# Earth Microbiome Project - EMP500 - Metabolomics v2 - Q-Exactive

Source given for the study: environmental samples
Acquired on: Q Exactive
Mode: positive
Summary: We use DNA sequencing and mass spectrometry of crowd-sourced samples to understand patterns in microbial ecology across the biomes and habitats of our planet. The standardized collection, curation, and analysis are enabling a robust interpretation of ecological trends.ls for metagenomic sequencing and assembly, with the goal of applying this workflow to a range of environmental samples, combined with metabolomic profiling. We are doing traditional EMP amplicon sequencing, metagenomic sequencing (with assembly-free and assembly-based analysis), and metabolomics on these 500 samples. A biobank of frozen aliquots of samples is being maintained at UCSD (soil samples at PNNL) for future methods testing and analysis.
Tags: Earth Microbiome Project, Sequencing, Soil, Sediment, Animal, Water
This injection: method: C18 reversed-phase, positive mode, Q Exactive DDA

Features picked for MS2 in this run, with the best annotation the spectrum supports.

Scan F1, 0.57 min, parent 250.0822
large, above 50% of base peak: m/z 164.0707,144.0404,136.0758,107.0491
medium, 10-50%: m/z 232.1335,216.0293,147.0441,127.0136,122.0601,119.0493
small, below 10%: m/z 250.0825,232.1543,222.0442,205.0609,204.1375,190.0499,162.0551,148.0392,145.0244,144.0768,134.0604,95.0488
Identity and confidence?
Ion C11H12N3O4+, likely [M+H]+ of C11H11N3O4; structure open.
Peak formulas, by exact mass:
- 107.0491 = C7H7O+
- 119.0493 = C8H7O+
- 122.0601 = C7H8NO+
- 127.0136 = C4H3N2O3+
- 136.0758 = C8H10NO+
- 144.0404 = C4H6N3O3+
- 145.0244 = C4H5N2O4+
- 147.0441 = C9H7O2+
- 148.0392 = C8H6NO2+
- 164.0707 = C9H10NO2+ (C2H2N2O2 lost)
- 190.0499 = C10H8NO3+ (CH4N2O lost)
- 205.0609 = C10H9N2O3+ (CH3NO lost)
- 250.0825 = precursor
Chance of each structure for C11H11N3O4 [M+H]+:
- NC1(Cc2ccc(O)cc2)C(=O)NC(=O)NC1=O (in silico), p=0.17
- other, p=0.83

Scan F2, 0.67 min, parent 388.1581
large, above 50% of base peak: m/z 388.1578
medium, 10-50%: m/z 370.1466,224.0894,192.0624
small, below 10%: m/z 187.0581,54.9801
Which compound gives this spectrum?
Composition C15H27NNaO9+; not identified further.
Peak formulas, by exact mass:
- 187.0581 = C6H12NaO5+
- 192.0624 = C8H11NNaO3+
- 224.0894 = C9H15NNaO4+
- 370.1466 = C15H25NNaO8+ (H2O lost)
- 388.1578 = precursor

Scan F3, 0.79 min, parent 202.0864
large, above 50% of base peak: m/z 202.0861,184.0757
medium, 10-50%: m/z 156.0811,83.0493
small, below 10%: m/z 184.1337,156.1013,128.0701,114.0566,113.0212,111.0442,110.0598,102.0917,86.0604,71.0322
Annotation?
Level 4: C12H11NO2 | [M+H]+.
Peak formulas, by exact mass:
- 83.0493 = C5H7O+
- 111.0442 = C6H7O2+ (C6H5N lost)
- 156.0811 = C11H10N+ (CH2O2 lost)
- 184.0757 = C12H10NO+ (H2O lost)
- 202.0861 = precursor
